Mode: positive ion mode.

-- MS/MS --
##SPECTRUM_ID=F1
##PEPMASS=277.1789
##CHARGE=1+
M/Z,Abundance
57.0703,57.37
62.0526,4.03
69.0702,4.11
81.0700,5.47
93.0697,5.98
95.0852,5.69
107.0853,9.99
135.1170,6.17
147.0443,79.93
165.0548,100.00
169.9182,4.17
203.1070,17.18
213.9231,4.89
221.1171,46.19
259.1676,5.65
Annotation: Composition C17H25O3+; not identified further. Retention 5.9 min.
Peak assignments: 57.0703: C4H9+; 69.0702: C5H9+; 81.0700: C6H9+; 93.0697: C7H9+; 95.0852: C7H11+; 107.0853: C8H11+; 135.1170: C10H15+; 147.0443: C9H7O2+; 165.0548: C9H9O3+; 203.1070: C13H15O2+; 221.1171: C13H17O3+

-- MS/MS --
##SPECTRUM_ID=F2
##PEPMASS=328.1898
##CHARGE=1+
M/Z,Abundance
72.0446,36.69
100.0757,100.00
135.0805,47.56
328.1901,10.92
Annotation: Composition C20H26NO3+; not identified further. Retention 6.0 min.
Peak assignments: 72.0446: C3H6NO+; 100.0757: C5H10NO+; 135.0805: C9H11O+; 328.1901: C20H26NO3+ precursor

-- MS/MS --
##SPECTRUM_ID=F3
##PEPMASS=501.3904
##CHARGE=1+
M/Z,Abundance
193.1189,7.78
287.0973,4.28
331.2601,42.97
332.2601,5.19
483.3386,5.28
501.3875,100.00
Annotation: Unknown. Retention 6.1 min.

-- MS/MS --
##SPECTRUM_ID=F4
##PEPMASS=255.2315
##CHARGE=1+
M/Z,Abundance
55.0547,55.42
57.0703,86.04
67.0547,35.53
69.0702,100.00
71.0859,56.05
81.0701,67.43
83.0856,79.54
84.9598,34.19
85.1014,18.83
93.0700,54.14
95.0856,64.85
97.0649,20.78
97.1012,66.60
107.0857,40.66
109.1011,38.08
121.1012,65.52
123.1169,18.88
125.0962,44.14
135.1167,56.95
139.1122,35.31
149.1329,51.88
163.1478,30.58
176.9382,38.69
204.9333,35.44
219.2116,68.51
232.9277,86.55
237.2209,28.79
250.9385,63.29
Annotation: Composition C16H31O2+; not identified further. Likely class: Fatty Acyls. Retention 6.1 min.
Peak assignments: 55.0547: C4H7+; 57.0703: C4H9+; 67.0547: C5H7+; 69.0702: C5H9+; 71.0859: C5H11+; 81.0701: C6H9+; 83.0856: C6H11+; 85.1014: C6H13+; 93.0700: C7H9+; 95.0856: C7H11+; 97.0649: C6H9O+; 97.1012: C7H13+; 107.0857: C8H11+; 109.1011: C8H13+; 121.1012: C9H13+; 123.1169: C9H15+; 125.0962: C8H13O+; 135.1167: C10H15+; 139.1122: C9H15O+; 219.2116: C16H27+; 237.2209: C16H29O+

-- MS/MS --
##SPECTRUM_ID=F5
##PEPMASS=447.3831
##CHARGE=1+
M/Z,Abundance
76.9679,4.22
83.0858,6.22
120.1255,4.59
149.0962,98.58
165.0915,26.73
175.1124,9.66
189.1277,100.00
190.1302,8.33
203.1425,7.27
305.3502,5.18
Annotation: Ion C29H51O3+, likely [M+H]+ of C29H50O3; structure open. Likely class: Prenol lipids. Retention 6.2 min.
Ranked candidates for C29H50O3 [M+H]+: 7% 13-hydroxy-alpha-tocopherol, Cc1c(C)c2c(c(C)c1O)CCC(C)(CCCC(C)CCCC(C)CCCC(C)CO)O2; 5% Cc1c(C)c2c(c(C)c1O)CCC(C)(CCCC(C)CCCC(C)CCCC(C)(C)O)O2; 3% Tocopherylquinone, CC1=C(C)C(=O)C(CCC(C)(O)CCCC(C)CCCC(C)CCCC(C)C)=C(C)C1=O; 85% something else
Peak assignments: 83.0858: C6H11+; 149.0962: C10H13O+; 165.0915: C10H13O2+; 175.1124: C12H15O+; 189.1277: C13H17O+; 203.1425: C14H19O+

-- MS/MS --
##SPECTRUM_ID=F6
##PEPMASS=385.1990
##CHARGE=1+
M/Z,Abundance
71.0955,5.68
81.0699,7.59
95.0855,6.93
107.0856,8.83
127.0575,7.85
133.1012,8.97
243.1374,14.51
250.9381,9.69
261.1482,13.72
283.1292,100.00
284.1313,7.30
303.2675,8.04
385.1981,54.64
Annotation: Ion C21H30NaO5+, likely [M+Na]+ of C21H30O5; structure open. Likely class: Prenol lipids. Retention 6.3 min.
Peak assignments: 81.0699: C6H9+; 95.0855: C7H11+; 107.0856: C8H11+; 133.1012: C10H13+; 243.1374: C16H19O2+; 261.1482: C16H21O3+; 283.1292: C16H20NaO3+; 385.1981: C21H30NaO5+ precursor

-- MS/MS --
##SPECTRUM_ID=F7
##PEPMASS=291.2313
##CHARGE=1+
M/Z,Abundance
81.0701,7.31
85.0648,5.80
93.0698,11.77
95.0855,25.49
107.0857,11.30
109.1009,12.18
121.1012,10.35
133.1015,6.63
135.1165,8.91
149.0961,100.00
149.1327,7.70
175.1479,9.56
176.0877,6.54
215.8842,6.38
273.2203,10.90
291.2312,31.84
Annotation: Composition C19H31O2+; not identified further. Retention 6.3 min.
Ranked candidates for C19H30O2 [M+H]+: 26% 4-Androstenediol, CC12CCC(O)C=C1CCC1C2CCC2(C)C(O)CCC12; 4% CC(=C1CCCC1(C)C)C1CCC2C(=O)OCC2C1(C)C; 70% something else
Peak assignments: 81.0701: C6H9+; 85.0648: C5H9O+; 93.0698: C7H9+; 95.0855: C7H11+; 107.0857: C8H11+; 109.1009: C8H13+; 121.1012: C9H13+; 133.1015: C10H13+; 135.1165: C10H15+; 149.0961: C10H13O+; 149.1327: C11H17+; 175.1479: C13H19+; 273.2203: C19H29O+; 291.2312: C19H31O2+ precursor

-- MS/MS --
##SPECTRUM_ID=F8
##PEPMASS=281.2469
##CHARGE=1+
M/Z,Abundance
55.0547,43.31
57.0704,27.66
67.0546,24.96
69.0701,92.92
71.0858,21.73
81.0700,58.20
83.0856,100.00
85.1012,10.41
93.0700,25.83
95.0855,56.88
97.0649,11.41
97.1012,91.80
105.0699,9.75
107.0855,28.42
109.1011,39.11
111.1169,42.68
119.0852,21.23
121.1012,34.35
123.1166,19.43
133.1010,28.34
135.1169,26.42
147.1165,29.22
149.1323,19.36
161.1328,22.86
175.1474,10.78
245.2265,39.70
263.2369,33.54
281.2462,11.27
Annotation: Composition C18H33O2+; not identified further. Likely class: Fatty Acyls. Retention 6.4 min.
Peak assignments: 55.0547: C4H7+; 57.0704: C4H9+; 67.0546: C5H7+; 69.0701: C5H9+; 71.0858: C5H11+; 81.0700: C6H9+; 83.0856: C6H11+; 85.1012: C6H13+; 93.0700: C7H9+; 95.0855: C7H11+; 97.0649: C6H9O+; 97.1012: C7H13+; 105.0699: C8H9+; 107.0855: C8H11+; 109.1011: C8H13+; 111.1169: C8H15+; 119.0852: C9H11+; 121.1012: C9H13+; 123.1166: C9H15+; 133.1010: C10H13+; 135.1169: C10H15+; 147.1165: C11H15+; 149.1323: C11H17+; 245.2265: C18H29+; 263.2369: C18H31O+; 281.2462: C18H33O2+ precursor

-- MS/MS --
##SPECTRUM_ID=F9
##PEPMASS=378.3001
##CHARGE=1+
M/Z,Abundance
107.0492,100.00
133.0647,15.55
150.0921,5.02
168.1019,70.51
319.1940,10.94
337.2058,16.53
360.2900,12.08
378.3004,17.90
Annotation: Composition C23H40NO3+; not identified further. Likely class: Benzene and substituted derivatives. Retention 6.6 min.
Peak assignments: 107.0492: C7H7O+; 133.0647: C9H9O+; 150.0921: C9H12NO+; 168.1019: C9H14NO2+; 360.2900: C23H38NO2+; 378.3004: C23H40NO3+ precursor

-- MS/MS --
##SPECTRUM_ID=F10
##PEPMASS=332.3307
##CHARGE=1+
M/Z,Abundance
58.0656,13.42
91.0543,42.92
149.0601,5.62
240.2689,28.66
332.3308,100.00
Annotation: Composition C23H42N+; not identified further. Likely class: Benzene and substituted derivatives. Retention 6.6 min.
Peak assignments: 58.0656: C3H8N+; 91.0543: C7H7+; 240.2689: C16H34N+; 332.3308: C23H42N+ precursor

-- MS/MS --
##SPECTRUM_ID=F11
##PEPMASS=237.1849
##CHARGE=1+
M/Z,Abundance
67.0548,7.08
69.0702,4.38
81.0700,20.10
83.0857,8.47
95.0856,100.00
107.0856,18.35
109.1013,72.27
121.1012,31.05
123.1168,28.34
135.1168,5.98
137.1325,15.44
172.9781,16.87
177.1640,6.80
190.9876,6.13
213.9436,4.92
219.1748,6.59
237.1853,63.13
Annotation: Composition C15H25O2+; not identified further. Retention 6.7 min.
Peak assignments: 67.0548: C5H7+; 69.0702: C5H9+; 81.0700: C6H9+; 83.0857: C6H11+; 95.0856: C7H11+; 107.0856: C8H11+; 109.1013: C8H13+; 121.1012: C9H13+; 123.1168: C9H15+; 135.1168: C10H15+; 137.1325: C10H17+; 177.1640: C13H21+; 219.1748: C15H23O+; 237.1853: C15H25O2+ precursor

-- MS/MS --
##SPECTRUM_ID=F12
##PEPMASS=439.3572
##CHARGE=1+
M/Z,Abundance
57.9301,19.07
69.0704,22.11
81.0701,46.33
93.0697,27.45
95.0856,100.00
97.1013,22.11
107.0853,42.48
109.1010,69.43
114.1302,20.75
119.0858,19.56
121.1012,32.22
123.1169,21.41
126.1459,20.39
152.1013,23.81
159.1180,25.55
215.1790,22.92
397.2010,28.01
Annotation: Composition C30H47O2+; not identified further. Retention 6.8 min.
Peak assignments: 69.0704: C5H9+; 81.0701: C6H9+; 93.0697: C7H9+; 95.0856: C7H11+; 97.1013: C7H13+; 107.0853: C8H11+; 109.1010: C8H13+; 119.0858: C9H11+; 121.1012: C9H13+; 123.1169: C9H15+; 215.1790: C16H23+

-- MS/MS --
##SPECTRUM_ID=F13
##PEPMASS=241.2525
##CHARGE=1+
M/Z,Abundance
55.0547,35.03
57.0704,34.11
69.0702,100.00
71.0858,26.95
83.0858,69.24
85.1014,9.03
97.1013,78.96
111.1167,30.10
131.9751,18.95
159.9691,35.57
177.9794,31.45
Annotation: Composition C16H33O+; not identified further. Retention 6.8 min.
Peak assignments: 55.0547: C4H7+; 57.0704: C4H9+; 69.0702: C5H9+; 71.0858: C5H11+; 83.0858: C6H11+; 85.1014: C6H13+; 97.1013: C7H13+; 111.1167: C8H15+

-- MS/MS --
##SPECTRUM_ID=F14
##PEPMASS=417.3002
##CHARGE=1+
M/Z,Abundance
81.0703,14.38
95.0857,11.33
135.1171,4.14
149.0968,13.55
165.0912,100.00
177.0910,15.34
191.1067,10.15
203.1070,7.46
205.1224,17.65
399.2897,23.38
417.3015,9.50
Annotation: Composition C26H41O4+; not identified further. Likely class: Prenol lipids. Retention 6.9 min.
Peak assignments: 81.0703: C6H9+; 95.0857: C7H11+; 135.1171: C10H15+; 149.0968: C10H13O+; 165.0912: C10H13O2+; 177.0910: C11H13O2+; 191.1067: C12H15O2+; 203.1070: C13H15O2+; 205.1224: C13H17O2+; 399.2897: C26H39O3+; 417.3015: C26H41O4+ precursor

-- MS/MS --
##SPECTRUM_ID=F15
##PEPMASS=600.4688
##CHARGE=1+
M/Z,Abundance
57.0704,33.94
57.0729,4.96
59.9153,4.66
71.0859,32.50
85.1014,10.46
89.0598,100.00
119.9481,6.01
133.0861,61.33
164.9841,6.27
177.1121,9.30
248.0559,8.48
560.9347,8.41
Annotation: [M+NH4]+ of Polidocanol (C30H62O10); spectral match. CCCCCCCCCCCCOCCOCCOCCOCCOCCOCCOCCOCCOCCO The spectrum does not place double bonds or branches. (Organooxygen compounds). Retention 6.9 min.
Peak assignments: 57.0704: C4H9+; 71.0859: C5H11+; 85.1014: C6H13+; 89.0598: C4H9O2+; 133.0861: C6H13O3+; 177.1121: C8H17O4+

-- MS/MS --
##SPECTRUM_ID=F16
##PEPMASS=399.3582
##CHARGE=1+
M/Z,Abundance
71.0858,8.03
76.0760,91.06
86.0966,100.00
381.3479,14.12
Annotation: Ion C23H47N2O3+, likely [M+H]+ of C23H46N2O3; structure open. Retention 7.1 min.
Peak assignments: 71.0858: C5H11+; 76.0760: C3H10NO+; 86.0966: C5H12N+; 381.3479: C23H45N2O2+

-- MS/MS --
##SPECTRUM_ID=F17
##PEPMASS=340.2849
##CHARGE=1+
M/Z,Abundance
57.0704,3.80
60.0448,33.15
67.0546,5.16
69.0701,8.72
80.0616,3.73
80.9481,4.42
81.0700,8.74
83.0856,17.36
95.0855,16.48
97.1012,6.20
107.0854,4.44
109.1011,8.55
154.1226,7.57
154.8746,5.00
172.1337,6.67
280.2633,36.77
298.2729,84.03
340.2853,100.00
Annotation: Composition C20H38NO3+; not identified further. Retention 7.1 min.
Peak assignments: 57.0704: C4H9+; 60.0448: C2H6NO+; 67.0546: C5H7+; 69.0701: C5H9+; 81.0700: C6H9+; 83.0856: C6H11+; 95.0855: C7H11+; 97.1012: C7H13+; 107.0854: C8H11+; 109.1011: C8H13+; 154.1226: C9H16NO+; 172.1337: C9H18NO2+; 280.2633: C18H34NO+; 298.2729: C18H36NO2+; 340.2853: C20H38NO3+ precursor

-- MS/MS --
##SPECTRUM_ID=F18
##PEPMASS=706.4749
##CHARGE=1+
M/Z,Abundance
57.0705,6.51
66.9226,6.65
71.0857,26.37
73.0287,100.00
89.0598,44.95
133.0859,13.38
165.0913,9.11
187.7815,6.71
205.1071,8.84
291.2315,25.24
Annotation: Ion C36H68NO12+, likely [M+NH4]+ of C36H64O12; structure open. Retention 7.1 min.
Ranked candidates for C36H64O12 [M+NH4]+: 15% CCCCCCCCCc1ccc(OCCOCCOCCOCCOCCOCCOCCOCCOCCOCCOC=O)cc1 (in silico); 8% CCCCCCCCCc1ccc(OCCOCCOCCOCCOCCOCCOCCOCCOCCOCC(=O)OC)cc1; 7% CCCCCCCCCc1ccc(OCCOCCOCCOCCOCCOCCOCCOCCOCCOCCC(=O)O)cc1; 70% something else
Peak assignments: 57.0705: C4H9+; 71.0857: C5H11+; 73.0287: C3H5O2+; 89.0598: C4H9O2+; 133.0859: C6H13O3+; 165.0913: C10H13O2+; 205.1071: C9H17O5+; 291.2315: C19H31O2+

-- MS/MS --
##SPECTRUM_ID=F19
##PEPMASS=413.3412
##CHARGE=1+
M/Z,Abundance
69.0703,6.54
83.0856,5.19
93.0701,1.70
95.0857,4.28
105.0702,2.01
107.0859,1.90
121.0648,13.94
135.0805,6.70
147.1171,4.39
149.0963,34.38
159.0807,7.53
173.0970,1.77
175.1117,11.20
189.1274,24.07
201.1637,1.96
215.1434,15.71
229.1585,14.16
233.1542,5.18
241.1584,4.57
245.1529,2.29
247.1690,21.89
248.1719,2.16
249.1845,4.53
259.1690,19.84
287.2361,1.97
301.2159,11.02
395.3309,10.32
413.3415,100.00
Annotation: Composition C28H45O2+; not identified further. Retention 7.6 min.
Peak assignments: 69.0703: C5H9+; 83.0856: C6H11+; 93.0701: C7H9+; 95.0857: C7H11+; 105.0702: C8H9+; 107.0859: C8H11+; 121.0648: C8H9O+; 135.0805: C9H11O+; 147.1171: C11H15+; 149.0963: C10H13O+; 159.0807: C11H11O+; 173.0970: C12H13O+; 175.1117: C12H15O+; 189.1274: C13H17O+; 201.1637: C15H21+; 215.1434: C15H19O+; 229.1585: C16H21O+; 233.1542: C15H21O2+; 241.1584: C17H21O+; 245.1529: C16H21O2+; 247.1690: C16H23O2+; 249.1845: C16H25O2+; 259.1690: C17H23O2+; 287.2361: C20H31O+; 301.2159: C20H29O2+; 395.3309: C28H43O+; 413.3415: C28H45O2+ precursor

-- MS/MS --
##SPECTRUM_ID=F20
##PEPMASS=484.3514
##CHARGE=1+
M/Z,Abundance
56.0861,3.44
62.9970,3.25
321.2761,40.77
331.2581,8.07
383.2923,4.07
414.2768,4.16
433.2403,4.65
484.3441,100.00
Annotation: Unknown. Retention 7.7 min.

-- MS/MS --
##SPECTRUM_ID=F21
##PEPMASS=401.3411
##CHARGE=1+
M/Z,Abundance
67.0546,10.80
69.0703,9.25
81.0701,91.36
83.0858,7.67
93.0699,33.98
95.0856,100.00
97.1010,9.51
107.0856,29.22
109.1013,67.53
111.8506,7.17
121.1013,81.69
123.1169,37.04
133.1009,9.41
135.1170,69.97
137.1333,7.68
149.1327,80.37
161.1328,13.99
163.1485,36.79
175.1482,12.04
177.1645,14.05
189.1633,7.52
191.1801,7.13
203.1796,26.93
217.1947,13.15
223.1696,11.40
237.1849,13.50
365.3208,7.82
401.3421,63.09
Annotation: Level 3: related to the [M+H-H2O]+ ion of Lithocholic acid, CC(CCC(=O)O)C1CCC2C3CCC4CC(O)CCC4(C)C3CCC12C, with +C3H6 (+42.0470 Da). Ion formula C27H45O2+. The scaffold is a hypothesis. Retention 7.7 min.
Peak assignments: 67.0546: C5H7+; 69.0703: C5H9+; 81.0701: C6H9+; 83.0858: C6H11+; 93.0699: C7H9+; 95.0856: C7H11+; 97.1010: C7H13+; 107.0856: C8H11+; 109.1013: C8H13+; 121.1013: C9H13+; 123.1169: C9H15+; 133.1009: C10H13+; 135.1170: C10H15+; 137.1333: C10H17+; 149.1327: C11H17+; 161.1328: C12H17+; 163.1485: C12H19+; 175.1482: C13H19+; 177.1645: C13H21+; 189.1633: C14H21+; 191.1801: C14H23+; 203.1796: C15H23+; 217.1947: C16H25+; 223.1696: C14H23O2+; 237.1849: C15H25O2+; 365.3208: C27H41+; 401.3421: C27H45O2+ precursor

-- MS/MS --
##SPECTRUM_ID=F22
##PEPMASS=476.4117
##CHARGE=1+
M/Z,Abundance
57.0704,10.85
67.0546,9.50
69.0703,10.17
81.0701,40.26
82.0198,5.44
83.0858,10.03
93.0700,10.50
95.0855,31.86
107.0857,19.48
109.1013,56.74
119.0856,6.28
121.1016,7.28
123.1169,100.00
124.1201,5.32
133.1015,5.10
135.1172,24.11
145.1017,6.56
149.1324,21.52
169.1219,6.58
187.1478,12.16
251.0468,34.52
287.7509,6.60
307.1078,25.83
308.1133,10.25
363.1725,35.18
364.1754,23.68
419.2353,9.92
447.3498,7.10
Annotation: Ion C30H54NO3+, likely [M+NH4]+ of C30H50O3; structure open. Likely class: Prenol lipids. Retention 7.9 min.
Peak assignments: 57.0704: C4H9+; 67.0546: C5H7+; 69.0703: C5H9+; 81.0701: C6H9+; 83.0858: C6H11+; 93.0700: C7H9+; 95.0855: C7H11+; 107.0857: C8H11+; 109.1013: C8H13+; 119.0856: C9H11+; 121.1016: C9H13+; 123.1169: C9H15+; 133.1015: C10H13+; 135.1172: C10H15+; 145.1017: C11H13+; 149.1324: C11H17+; 169.1219: C10H17O2+; 187.1478: C14H19+

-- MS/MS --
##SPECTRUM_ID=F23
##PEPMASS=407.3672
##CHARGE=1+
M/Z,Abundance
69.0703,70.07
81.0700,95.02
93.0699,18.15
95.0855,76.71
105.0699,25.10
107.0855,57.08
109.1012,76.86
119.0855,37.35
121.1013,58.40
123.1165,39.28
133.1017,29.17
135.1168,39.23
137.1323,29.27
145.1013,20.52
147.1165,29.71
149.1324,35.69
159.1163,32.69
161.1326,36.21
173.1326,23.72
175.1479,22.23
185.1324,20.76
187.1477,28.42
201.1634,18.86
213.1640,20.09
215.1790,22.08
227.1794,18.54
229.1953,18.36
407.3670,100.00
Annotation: Composition C30H47+; not identified further. Retention 8.4 min.
Peak assignments: 69.0703: C5H9+; 81.0700: C6H9+; 93.0699: C7H9+; 95.0855: C7H11+; 105.0699: C8H9+; 107.0855: C8H11+; 109.1012: C8H13+; 119.0855: C9H11+; 121.1013: C9H13+; 123.1165: C9H15+; 133.1017: C10H13+; 135.1168: C10H15+; 137.1323: C10H17+; 145.1013: C11H13+; 147.1165: C11H15+; 149.1324: C11H17+; 159.1163: C12H15+; 161.1326: C12H17+; 173.1326: C13H17+; 175.1479: C13H19+; 185.1324: C14H17+; 187.1477: C14H19+; 201.1634: C15H21+; 213.1640: C16H21+; 215.1790: C16H23+; 227.1794: C17H23+; 229.1953: C17H25+; 407.3670: C30H47+ precursor

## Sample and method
Organism or sample type: Rattus norvegicus
Acquired on: maXis
Method: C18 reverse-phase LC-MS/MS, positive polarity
Material: feces
Dataset: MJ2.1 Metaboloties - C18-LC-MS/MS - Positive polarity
Keywords: MJ2.1 metabolites
Accession: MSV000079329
